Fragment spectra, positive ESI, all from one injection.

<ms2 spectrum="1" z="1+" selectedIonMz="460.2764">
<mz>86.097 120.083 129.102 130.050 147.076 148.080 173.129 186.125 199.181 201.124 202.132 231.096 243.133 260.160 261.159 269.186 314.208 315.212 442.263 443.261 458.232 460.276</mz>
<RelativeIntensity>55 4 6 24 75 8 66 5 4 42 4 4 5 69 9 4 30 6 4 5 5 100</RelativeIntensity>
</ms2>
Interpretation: Likely formula C20H37N5O7 ([M+H]+, ion C20H38N5O7+). Confidence 0.96. RT 139 s.
Annotated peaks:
m/z 460.276 C20H38N5O7+ precursor
m/z 314.208 C15H28N3O4+ (loss of C5H10N2O3)
m/z 269.186 C14H25N2O3+ (loss of C6H13N3O4)
m/z 260.160 C11H22N3O4+
m/z 243.133 C11H19N2O4+
m/z 201.124 C9H17N2O3+
m/z 199.181 C11H23N2O+
m/z 173.129 C8H17N2O2+
m/z 147.076 C5H11N2O3+
m/z 130.050 C5H8NO3+
m/z 129.102 C6H13N2O+
m/z 86.097 C5H12N+

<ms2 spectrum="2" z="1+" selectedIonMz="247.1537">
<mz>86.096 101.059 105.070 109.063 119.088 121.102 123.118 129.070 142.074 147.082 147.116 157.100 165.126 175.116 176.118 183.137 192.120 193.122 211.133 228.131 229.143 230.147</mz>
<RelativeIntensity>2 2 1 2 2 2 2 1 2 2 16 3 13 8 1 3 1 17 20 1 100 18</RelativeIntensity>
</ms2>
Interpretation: The ion is C12H23O5+. This ion alone may not settle the call. Confidence 0.97. RT 198 s.
Annotated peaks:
m/z 229.143 C12H21O4+ (loss of H2O)
m/z 211.133 C12H19O3+ (loss of 2 H2O)
m/z 193.122 C12H17O2+ (loss of 3 H2O)

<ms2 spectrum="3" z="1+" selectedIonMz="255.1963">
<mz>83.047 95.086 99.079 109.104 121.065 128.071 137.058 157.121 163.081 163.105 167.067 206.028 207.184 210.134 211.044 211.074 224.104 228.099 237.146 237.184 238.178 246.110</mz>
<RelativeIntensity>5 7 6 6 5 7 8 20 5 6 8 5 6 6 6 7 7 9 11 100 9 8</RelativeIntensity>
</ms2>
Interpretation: The ion is C15H27O3+. Confidence 0.95. RT 209 s.
Annotated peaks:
m/z 237.184 C15H25O2+ (loss of H2O)
m/z 121.065 C8H9O+ (loss of C7H18O2)
m/z 95.086 C7H11+ (loss of C8H16O3)

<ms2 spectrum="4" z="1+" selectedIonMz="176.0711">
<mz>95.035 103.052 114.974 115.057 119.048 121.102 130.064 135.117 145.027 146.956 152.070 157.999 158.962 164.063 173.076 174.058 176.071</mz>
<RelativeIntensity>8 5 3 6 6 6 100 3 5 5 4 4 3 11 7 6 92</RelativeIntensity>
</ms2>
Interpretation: Likely formula C10H9NO2 ([M+H]+, ion C10H10NO2+). Confidence 0.93. RT 187 s.
Annotated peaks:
m/z 176.071 C10H10NO2+ precursor
m/z 130.064 C9H8N+ (loss of CH2O2)

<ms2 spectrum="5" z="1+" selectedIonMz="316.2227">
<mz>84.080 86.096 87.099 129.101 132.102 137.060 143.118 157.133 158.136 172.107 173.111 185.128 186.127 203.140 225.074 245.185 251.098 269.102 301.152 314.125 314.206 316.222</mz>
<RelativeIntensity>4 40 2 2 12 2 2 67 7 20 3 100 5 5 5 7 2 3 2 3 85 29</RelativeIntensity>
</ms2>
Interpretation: Likely formula C15H29N3O4 ([M+H]+, ion C15H30N3O4+). Confidence 0.97. RT 159 s.
Annotated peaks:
m/z 316.222 C15H30N3O4+ precursor
m/z 245.185 C12H25N2O3+ (loss of C3H5NO)
m/z 203.140 C9H19N2O3+ (loss of C6H11NO)
m/z 186.127 C13H16N+ (loss of C2H14N2O4)
m/z 185.128 C9H17N2O2+ (loss of C6H13NO2)
m/z 157.133 C8H17N2O+ (loss of C7H13NO3)
m/z 132.102 C6H14NO2+ (loss of C9H16N2O2)
m/z 86.096 C5H12N+
m/z 84.080 C5H10N+
Ranked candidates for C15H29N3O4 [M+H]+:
Ala-Leu-Leu, CC(C)CC(NC(=O)C(CC(C)C)NC(=O)C(C)N)C(=O)O: 6%
Ala-Ile-Ile, CCC(C)C(NC(=O)C(NC(=O)C(C)N)C(C)CC)C(=O)O: 4%
Ala-Leu-Ile, CCC(C)C(NC(=O)C(CC(C)C)NC(=O)C(C)N)C(=O)O: 3%
Ala-Ile-Leu, CCC(C)C(NC(=O)C(C)N)C(=O)NC(CC(C)C)C(=O)O: 3%
not listed: 84%

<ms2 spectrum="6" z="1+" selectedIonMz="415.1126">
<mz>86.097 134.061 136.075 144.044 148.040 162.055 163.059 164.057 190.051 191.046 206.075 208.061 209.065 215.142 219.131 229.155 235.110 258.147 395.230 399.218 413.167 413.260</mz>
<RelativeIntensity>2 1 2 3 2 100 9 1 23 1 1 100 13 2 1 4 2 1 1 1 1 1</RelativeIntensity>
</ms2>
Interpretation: The ion is C20H19N2O8+. Confidence 0.98. RT 122 s.
Annotated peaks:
m/z 208.061 C10H10NO4+
m/z 190.051 C10H8NO3+
m/z 162.055 C9H8NO2+

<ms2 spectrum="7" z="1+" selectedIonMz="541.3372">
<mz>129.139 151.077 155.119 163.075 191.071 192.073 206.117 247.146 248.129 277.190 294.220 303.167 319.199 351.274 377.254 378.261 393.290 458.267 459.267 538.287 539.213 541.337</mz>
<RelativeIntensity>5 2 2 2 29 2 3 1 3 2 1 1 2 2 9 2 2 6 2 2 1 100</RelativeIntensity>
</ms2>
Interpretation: Likely formula C30H44N4O5 ([M+H]+, ion C30H45N4O5+). Confidence 0.91. RT 145 s.
Annotated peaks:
m/z 541.337 C30H45N4O5+ precursor
m/z 459.267 C29H35N2O3+ (loss of CH10N2O2)
m/z 393.290 C26H37N2O+ (loss of C4H8N2O4)
m/z 377.254 C20H33N4O3+ (loss of C10H12O2)
m/z 351.274 C19H35N4O2+ (loss of C11H10O3)
m/z 319.199 C13H27N4O5+
m/z 303.167 C12H23N4O5+
m/z 294.220 C21H28N+
m/z 277.190 C16H25N2O2+
m/z 248.129 C14H18NO3+
m/z 206.117 C12H16NO2+
m/z 191.071 C11H11O3+
m/z 163.075 C10H11O2+
m/z 155.119 C8H15N2O+
m/z 129.139 C7H17N2+

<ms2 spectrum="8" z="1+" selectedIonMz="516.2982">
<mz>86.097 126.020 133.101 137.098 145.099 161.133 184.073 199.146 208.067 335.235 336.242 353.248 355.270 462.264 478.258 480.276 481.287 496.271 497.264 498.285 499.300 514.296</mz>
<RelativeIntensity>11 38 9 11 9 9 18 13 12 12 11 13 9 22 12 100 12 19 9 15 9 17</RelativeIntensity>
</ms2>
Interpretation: The ion is C26H46NO7S+. Likely class: Steroids and steroid derivatives. Confidence 0.96. RT 242 s.
Annotated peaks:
m/z 481.287 C26H43NO5S+•
m/z 480.276 C26H42NO5S+ (loss of 2 H2O)
m/z 353.248 C24H33O2+ (loss of C2H13NO5S)
m/z 335.235 C24H31O+ (loss of C2H15NO6S)
m/z 184.073 C9H12O4+•
m/z 161.133 C12H17+
m/z 133.101 C10H13+
m/z 86.097 C5H12N+

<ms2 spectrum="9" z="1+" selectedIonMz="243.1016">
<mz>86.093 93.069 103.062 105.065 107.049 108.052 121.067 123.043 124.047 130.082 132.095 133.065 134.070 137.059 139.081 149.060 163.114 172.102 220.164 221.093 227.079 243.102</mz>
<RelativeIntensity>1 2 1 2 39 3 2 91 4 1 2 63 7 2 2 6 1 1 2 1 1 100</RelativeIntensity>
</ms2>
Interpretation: Level 2: Equol | C15H14O3 | [M+H]+ | c1cc(O)ccc1C1COc2cc(O)ccc2C1. Compound class: Phenylpropanoids and polyketides / Isoflavonoids. RT 258 s.
Annotated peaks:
m/z 243.102 C15H15O3+ precursor
m/z 149.060 C9H9O2+ (loss of C6H6O)
m/z 137.059 C8H9O2+ (loss of C7H6O)
m/z 133.065 C9H9O+ (loss of C6H6O2)
m/z 123.043 C7H7O2+ (loss of C8H8O)
m/z 107.049 C7H7O+ hydroxybenzyl

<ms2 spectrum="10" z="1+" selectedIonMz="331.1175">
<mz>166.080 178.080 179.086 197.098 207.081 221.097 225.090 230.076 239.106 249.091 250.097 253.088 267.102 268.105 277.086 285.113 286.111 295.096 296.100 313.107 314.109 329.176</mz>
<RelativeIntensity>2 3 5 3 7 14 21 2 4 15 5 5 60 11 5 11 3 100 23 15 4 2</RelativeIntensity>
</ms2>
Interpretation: Likely formula C18H18O6 ([M+H]+, ion C18H19O6+). Confidence 0.89. RT 201 s.
Annotated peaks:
m/z 313.107 C18H17O5+ (loss of H2O)
m/z 295.096 C18H15O4+ (loss of 2 H2O)
m/z 285.113 C17H17O4+ (loss of CH2O2)
m/z 277.086 C18H13O3+ (loss of 3 H2O)
m/z 267.102 C17H15O3+ (loss of CH2O2 + H2O)
m/z 249.091 C17H13O2+ (loss of CH6O4)
m/z 225.090 C15H13O2+ (loss of C3H6O4)
m/z 221.097 C16H13O+ (loss of C2H6O5)
m/z 207.081 C15H11O+ (loss of C3H8O5)
m/z 179.086 C14H11+ (loss of C4H8O6)
Ranked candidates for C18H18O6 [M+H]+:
O=C(O)CCc1ccc(O)c(-c2cc(CCC(=O)O)ccc2O)c1: 26%
O=C(O)CCc1ccc(Oc2cc(CCC(=O)O)ccc2O)cc1: 8%
not listed: 66%

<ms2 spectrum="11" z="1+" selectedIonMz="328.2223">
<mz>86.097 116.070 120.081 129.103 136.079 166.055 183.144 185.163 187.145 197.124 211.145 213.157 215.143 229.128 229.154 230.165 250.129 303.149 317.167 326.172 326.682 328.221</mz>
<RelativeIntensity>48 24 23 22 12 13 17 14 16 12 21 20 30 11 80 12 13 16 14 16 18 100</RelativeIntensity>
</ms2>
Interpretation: The ion is C16H30N3O4+. Confidence 0.98. RT 133 s.
Annotated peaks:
m/z 328.221 C16H30N3O4+ precursor
m/z 230.165 C14H20N3+ (loss of C2H10O4)
m/z 229.154 C11H21N2O3+ (loss of C5H9NO)
m/z 215.143 C15H19O+ (loss of CH11N3O3)
m/z 211.145 C11H19N2O2+ (loss of C5H11NO2)
m/z 187.145 C9H19N2O2+ (loss of C7H11NO2)
m/z 129.103 C6H13N2O+ (loss of C10H17NO3)
m/z 120.081 C8H10N+
m/z 116.070 C5H10NO2+
m/z 86.097 C5H12N+
Ranked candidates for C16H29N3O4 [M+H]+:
Val-Ile-Pro, CCC(C)C(NC(=O)C(N)C(C)C)C(=O)N1CCCC1C(=O)O: 8%
Val-Leu-Pro, CC(C)CC(NC(=O)C(N)C(C)C)C(=O)N1CCCC1C(=O)O: 8%
Leu-Val-Pro, CC(C)CC(N)C(=O)NC(C(=O)N1CCCC1C(=O)O)C(C)C: 6%
Ile-Val-Pro, CCC(C)C(N)C(=O)NC(C(=O)N1CCCC1C(=O)O)C(C)C: 5%
not listed: 73%

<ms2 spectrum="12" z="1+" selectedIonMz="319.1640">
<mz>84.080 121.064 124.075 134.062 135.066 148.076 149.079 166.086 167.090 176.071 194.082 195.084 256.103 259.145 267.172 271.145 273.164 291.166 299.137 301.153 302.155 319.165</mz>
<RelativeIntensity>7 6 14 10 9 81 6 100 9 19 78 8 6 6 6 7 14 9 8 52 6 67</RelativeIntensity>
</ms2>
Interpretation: Likely formula C17H22N2O4 ([M+H]+, ion C17H23N2O4+). Confidence 0.92. RT 211 s.
Annotated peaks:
m/z 319.165 C17H23N2O4+ precursor
m/z 301.153 C17H21N2O3+ (loss of H2O)
m/z 271.145 C16H19N2O2+ (loss of CH4O2)
m/z 259.145 C15H19N2O2+ (loss of C2H4O2)
m/z 194.082 C10H12NO3+ (loss of C7H11NO)
m/z 176.071 C10H10NO2+ (loss of C7H13NO2)
m/z 166.086 C9H12NO2+ (loss of C8H11NO2)
m/z 148.076 C9H10NO+ (loss of C8H13NO3)
m/z 135.066 C5H11O4+ (loss of C12H12N2)
m/z 124.075 C7H10NO+ (loss of C10H13NO3)
m/z 121.064 C8H9O+ (loss of C9H14N2O3)
m/z 84.080 C5H10N+

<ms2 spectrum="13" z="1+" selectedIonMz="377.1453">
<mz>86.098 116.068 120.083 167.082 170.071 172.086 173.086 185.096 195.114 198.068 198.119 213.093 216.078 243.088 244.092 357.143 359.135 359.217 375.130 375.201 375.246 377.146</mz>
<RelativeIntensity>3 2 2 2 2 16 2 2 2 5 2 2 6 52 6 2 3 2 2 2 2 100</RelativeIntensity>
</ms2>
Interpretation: C17H20N4O6, seen as [M+H]+; assigned to Riboflavin, Cc1cc2nc3c(=O)[nH]c(=O)nc-3n(CC(O)C(O)C(O)CO)c2cc1C. Likely class: Pteridines and derivatives. Confidence 0.91. RT 140 s.
Annotated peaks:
m/z 377.146 C17H21N4O6+ precursor
m/z 359.135 C17H19N4O5+ (loss of H2O)
m/z 243.088 C12H11N4O2+ (loss of C5H10O4)
m/z 216.078 C11H10N3O2+ (loss of C6H11NO4)
m/z 185.096 C13H13O+ (loss of C4H8N4O5)
m/z 172.086 C10H10N3+
Ranked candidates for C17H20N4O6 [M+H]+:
Riboflavin, Cc1cc2nc3c(=O)[nH]c(=O)nc-3n(CC(O)C(O)C(O)CO)c2cc1C: 91%
not listed: 9%

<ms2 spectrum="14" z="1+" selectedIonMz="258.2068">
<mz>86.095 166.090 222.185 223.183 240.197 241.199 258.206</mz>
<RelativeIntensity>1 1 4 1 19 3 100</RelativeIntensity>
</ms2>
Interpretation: Likely formula C14H27NO3 ([M+H]+, ion C14H28NO3+). Confidence 0.94. RT 151 s.
Annotated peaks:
m/z 258.206 C14H28NO3+ precursor
m/z 240.197 C14H26NO2+ (loss of H2O)
m/z 222.185 C14H24NO+ (loss of 2 H2O)
Ranked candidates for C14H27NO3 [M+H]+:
CC1NC(CCCCCCCC(=O)O)CCC1O: 21%
not listed: 79%

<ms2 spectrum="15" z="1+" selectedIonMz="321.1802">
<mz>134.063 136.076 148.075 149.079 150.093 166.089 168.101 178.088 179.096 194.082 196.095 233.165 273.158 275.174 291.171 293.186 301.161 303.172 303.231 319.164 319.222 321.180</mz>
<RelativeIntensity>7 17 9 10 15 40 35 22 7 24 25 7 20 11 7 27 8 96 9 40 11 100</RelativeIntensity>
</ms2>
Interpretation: Likely formula C17H24N2O4 ([M+H]+, ion C17H25N2O4+). Confidence 0.92. RT 224 s.
Annotated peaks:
m/z 321.180 C17H25N2O4+ precursor
m/z 303.172 C17H23N2O3+ (loss of H2O)
m/z 293.186 C16H25N2O3+ (loss of CO)
m/z 291.171 C16H23N2O3+ (loss of CH2O)
m/z 275.174 C16H23N2O2+ (loss of CH2O2)
m/z 233.165 C14H21N2O+ (loss of C3H4O3)
m/z 194.082 C10H12NO3+ (loss of C7H13NO)
m/z 168.101 C9H14NO2+ (loss of C8H11NO2)
m/z 148.075 C9H10NO+ (loss of C8H15NO3)
m/z 136.076 C8H10NO+ (loss of C9H15NO3)

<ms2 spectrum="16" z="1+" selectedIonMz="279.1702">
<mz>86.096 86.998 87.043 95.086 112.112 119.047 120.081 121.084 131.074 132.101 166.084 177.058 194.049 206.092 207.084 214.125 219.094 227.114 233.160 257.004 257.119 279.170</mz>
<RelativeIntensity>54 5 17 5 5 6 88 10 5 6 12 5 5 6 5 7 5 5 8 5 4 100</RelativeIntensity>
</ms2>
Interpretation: Likely formula C15H22N2O3 ([M+H]+, ion C15H23N2O3+). Likely class: Carboxylic acids and derivatives. Confidence 0.94. RT 161 s.
Annotated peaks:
m/z 279.170 C15H23N2O3+ precursor
m/z 120.081 C8H10N+ (loss of C7H13NO3)
m/z 112.112 C7H14N+ (loss of C8H9NO3)
m/z 95.086 C7H11+ (loss of C8H12N2O3)
m/z 87.043 C4H7O2+ (loss of C11H16N2O)
m/z 86.096 C5H12N+ (loss of C10H11NO3)
Ranked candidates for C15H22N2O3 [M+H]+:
H-Leu-Phe-OH, CC(C)CC(N)C(=O)NC(Cc1ccccc1)C(=O)O: 22%
H-Ile-Phe, CCC(C)C(N)C(=O)NC(Cc1ccccc1)C(=O)O: 10%
Phenylalanylisoleucine, CCC(C)C(NC(=O)C(N)Cc1ccccc1)C(=O)O: 3%
not listed: 65%

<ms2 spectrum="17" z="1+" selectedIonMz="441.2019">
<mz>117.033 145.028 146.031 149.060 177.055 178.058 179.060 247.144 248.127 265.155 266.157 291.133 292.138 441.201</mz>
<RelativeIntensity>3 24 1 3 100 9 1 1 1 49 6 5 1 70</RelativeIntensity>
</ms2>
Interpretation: [M+H]+ of Diferuloyl putrescine (C24H28N2O6); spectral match. COc1cc(C=CC(=O)NCCCCNC(=O)C=Cc2ccc(O)c(OC)c2)ccc1O. Compound class: Benzenoids / Phenols. RT 233 s.
Annotated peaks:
m/z 441.201 C24H29N2O6+ precursor
m/z 265.155 C14H21N2O3+ (loss of C10H8O3)
m/z 248.127 C14H18NO3+ (loss of C10H11NO3)
m/z 247.144 C14H19N2O2+ (loss of C10H10O4)
m/z 177.055 C10H9O3+ feruloyl acylium
m/z 149.060 C9H9O2+
m/z 145.028 C9H5O2+
m/z 117.033 C8H5O+

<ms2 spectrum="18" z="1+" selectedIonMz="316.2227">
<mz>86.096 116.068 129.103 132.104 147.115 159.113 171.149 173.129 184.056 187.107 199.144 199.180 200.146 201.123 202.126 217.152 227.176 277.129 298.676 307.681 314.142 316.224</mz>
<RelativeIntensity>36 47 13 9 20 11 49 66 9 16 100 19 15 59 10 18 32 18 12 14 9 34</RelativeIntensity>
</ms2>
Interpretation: Likely formula C15H29N3O4 ([M+H]+, ion C15H30N3O4+). Confidence 0.92. RT 123 s.
Annotated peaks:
m/z 316.224 C15H30N3O4+ precursor
m/z 227.176 C12H23N2O2+ (loss of C3H7NO2)
m/z 201.123 C9H17N2O3+ (loss of C6H13NO)
m/z 199.180 C11H23N2O+ (loss of C4H7NO3)
m/z 199.144 C10H19N2O2+ (loss of C5H11NO2)
m/z 187.107 C8H15N2O3+ (loss of C7H15NO)
m/z 173.129 C8H17N2O2+ (loss of C7H13NO2)
m/z 171.149 C9H19N2O+ (loss of C6H11NO3)
m/z 159.113 C7H15N2O2+ (loss of C8H15NO2)
m/z 129.103 C6H13N2O+ (loss of C9H17NO3)
m/z 86.096 C5H12N+

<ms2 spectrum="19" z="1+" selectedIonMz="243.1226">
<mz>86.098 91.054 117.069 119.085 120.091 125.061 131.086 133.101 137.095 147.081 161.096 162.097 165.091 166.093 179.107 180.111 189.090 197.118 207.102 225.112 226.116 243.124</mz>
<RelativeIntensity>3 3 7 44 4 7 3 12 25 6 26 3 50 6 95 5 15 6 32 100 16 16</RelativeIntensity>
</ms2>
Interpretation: The ion is C12H19O5+. Confidence 1.00. RT 155 s.
Annotated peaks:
m/z 243.124 C12H19O5+ precursor
m/z 225.112 C12H17O4+ (loss of H2O)
m/z 207.102 C12H15O3+ (loss of 2 H2O)
m/z 197.118 C11H17O3+ (loss of CH2O2)
m/z 179.107 C11H15O2+ (loss of CH2O2 + H2O)
m/z 165.091 C10H13O2+ (loss of C2H6O3)
m/z 161.096 C11H13O+ (loss of CH6O4)
m/z 147.081 C10H11O+ (loss of C2H8O4)
m/z 137.095 C9H13O+ (loss of C3H6O4)
m/z 133.101 C10H13+ (loss of C2H6O5)
m/z 125.061 C7H9O2+ (loss of C5H10O3)
m/z 119.085 C9H11+ (loss of C3H8O5)
m/z 117.069 C9H9+ (loss of C3H10O5)

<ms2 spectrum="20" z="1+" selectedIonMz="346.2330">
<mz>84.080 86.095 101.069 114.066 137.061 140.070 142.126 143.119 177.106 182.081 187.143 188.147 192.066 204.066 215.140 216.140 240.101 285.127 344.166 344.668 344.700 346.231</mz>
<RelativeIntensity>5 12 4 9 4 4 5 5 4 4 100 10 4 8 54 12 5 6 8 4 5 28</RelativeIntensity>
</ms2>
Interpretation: Likely formula C16H31N3O5 ([M+H]+, ion C16H32N3O5+). Confidence 0.94. RT 149 s.
Annotated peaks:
m/z 346.231 C16H32N3O5+ precursor
m/z 215.140 C10H19N2O3+ (loss of C6H13NO2)
m/z 187.143 C9H19N2O2+ (loss of C7H13NO3)
m/z 143.119 C7H15N2O+
m/z 114.066 C4H8N3O+
m/z 84.080 C5H10N+

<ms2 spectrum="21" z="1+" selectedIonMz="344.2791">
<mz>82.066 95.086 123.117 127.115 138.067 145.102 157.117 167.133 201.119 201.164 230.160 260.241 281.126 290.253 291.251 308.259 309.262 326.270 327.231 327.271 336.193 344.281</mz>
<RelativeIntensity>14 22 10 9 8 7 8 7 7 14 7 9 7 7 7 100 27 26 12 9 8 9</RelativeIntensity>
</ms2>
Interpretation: The ion is C19H38NO4+. Confidence 0.98. RT 245 s.
Annotated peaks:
m/z 344.281 C19H38NO4+ precursor
m/z 326.270 C19H36NO3+ (loss of H2O)
m/z 308.259 C19H34NO2+ (loss of 2 H2O)
m/z 145.102 C11H13+ (loss of C8H25NO4)
m/z 123.117 C9H15+
m/z 95.086 C7H11+
m/z 82.066 C5H8N+

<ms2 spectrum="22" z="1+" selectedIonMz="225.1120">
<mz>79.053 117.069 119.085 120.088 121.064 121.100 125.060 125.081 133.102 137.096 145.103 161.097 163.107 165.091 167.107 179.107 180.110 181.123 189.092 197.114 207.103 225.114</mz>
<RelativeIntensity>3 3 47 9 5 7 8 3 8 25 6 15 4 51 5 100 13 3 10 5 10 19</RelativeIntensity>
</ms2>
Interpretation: The ion is C12H17O4+. Confidence 1.00. Co-elutes with scan 19, which gives this ion as a fragment: possibly formed in the source. RT 157 s.
Annotated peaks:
m/z 225.114 C12H17O4+ precursor
m/z 207.103 C12H15O3+ (loss of H2O)
m/z 189.092 C12H13O2+ (loss of 2 H2O)
m/z 179.107 C11H15O2+ (loss of CH2O2)
m/z 167.107 C10H15O2+ (loss of C2H2O2)
m/z 165.091 C10H13O2+ (loss of C2H4O2)
m/z 137.096 C9H13O+ (loss of C3H4O3)
m/z 133.102 C10H13+ (loss of C2H4O4)
m/z 125.060 C7H9O2+ (loss of C5H8O2)
m/z 121.100 C9H13+ (loss of C3H4O4)
m/z 121.064 C8H9O+ (loss of C4H8O3)
m/z 119.085 C9H11+ (loss of C3H6O4)

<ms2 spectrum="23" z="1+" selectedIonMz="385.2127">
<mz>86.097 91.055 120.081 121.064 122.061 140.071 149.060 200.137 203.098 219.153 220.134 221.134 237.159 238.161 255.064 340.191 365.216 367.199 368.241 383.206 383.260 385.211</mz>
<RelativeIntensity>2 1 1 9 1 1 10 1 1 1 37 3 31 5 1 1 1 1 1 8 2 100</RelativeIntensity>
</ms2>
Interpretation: The ion is C22H29N2O4+. Confidence 0.99. RT 211 s.
Annotated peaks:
m/z 385.211 C22H29N2O4+ precursor
m/z 237.159 C13H21N2O2+ (loss of C9H8O2)
m/z 220.134 C13H18NO2+ (loss of C9H11NO2)
m/z 149.060 C9H9O2+
m/z 121.064 C8H9O+
m/z 86.097 C5H12N+

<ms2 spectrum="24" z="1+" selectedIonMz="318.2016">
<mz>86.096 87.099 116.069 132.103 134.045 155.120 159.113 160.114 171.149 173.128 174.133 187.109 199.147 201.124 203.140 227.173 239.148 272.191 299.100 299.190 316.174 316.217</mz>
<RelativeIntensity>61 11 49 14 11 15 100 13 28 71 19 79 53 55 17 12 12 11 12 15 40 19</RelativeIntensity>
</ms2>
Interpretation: Likely formula C14H27N3O5 ([M+H]+, ion C14H28N3O5+). Likely class: Carboxylic acids and derivatives. Confidence 0.92. RT 124 s.
Annotated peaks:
m/z 203.140 C9H19N2O3+ (loss of C5H9NO2)
m/z 201.124 C9H17N2O3+ (loss of C5H11NO2)
m/z 187.109 C8H15N2O3+ (loss of C6H13NO2)
m/z 173.128 C8H17N2O2+ (loss of C6H11NO3)
m/z 171.149 C9H19N2O+ (loss of C5H9NO4)
m/z 159.113 C7H15N2O2+ (loss of C7H13NO3)
m/z 134.045 C4H8NO4+ (loss of C10H20N2O)
m/z 132.103 C6H14NO2+ (loss of C8H14N2O3)
m/z 86.096 C5H12N+
Ranked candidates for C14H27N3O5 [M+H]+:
Ser-Val-Ile, CCC(C)C(NC(=O)C(NC(=O)C(N)CO)C(C)C)C(=O)O: 12%
Ser-Val-Leu, CC(C)CC(NC(=O)C(NC(=O)C(N)CO)C(C)C)C(=O)O: 6%
not listed: 82%

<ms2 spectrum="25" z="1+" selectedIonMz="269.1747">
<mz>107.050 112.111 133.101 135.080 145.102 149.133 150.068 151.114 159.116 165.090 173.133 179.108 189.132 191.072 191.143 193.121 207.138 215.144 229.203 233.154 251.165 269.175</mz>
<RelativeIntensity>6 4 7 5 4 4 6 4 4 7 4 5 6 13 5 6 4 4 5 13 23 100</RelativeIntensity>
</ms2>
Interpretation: Likely formula C15H24O4 ([M+H]+, ion C15H25O4+). Confidence 0.95. RT 140 s.
Annotated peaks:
m/z 269.175 C15H25O4+ precursor
m/z 251.165 C15H23O3+ (loss of H2O)
m/z 233.154 C15H21O2+ (loss of 2 H2O)
m/z 207.138 C13H19O2+ (loss of C2H6O2)
m/z 191.143 C13H19O+ (loss of C2H6O3)
m/z 179.108 C11H15O2+ (loss of C4H10O2)
m/z 173.133 C13H17+ (loss of C2H8O4)
m/z 165.090 C10H13O2+ (loss of C5H12O2)
m/z 159.116 C12H15+ (loss of C3H10O4)
m/z 150.068 C9H10O2+•
m/z 149.133 C11H17+ (loss of C4H8O4)
m/z 145.102 C11H13+ (loss of C4H12O4)
m/z 135.080 C9H11O+ (loss of C6H14O3)
m/z 133.101 C10H13+ (loss of C5H12O4)
m/z 107.050 C7H7O+ (loss of C8H18O3)

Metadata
Organism or sample type: Mus musculus
Acquired on: maXis
Preparation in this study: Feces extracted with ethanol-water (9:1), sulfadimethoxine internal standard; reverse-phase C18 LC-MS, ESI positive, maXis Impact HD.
Antibiotics: none
Material: feces
Extract: ethanol-water (9:1)
Treatment: normal chow diet
Strain: FVB
Method: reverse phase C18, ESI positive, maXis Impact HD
Time: 2-3 months
Study: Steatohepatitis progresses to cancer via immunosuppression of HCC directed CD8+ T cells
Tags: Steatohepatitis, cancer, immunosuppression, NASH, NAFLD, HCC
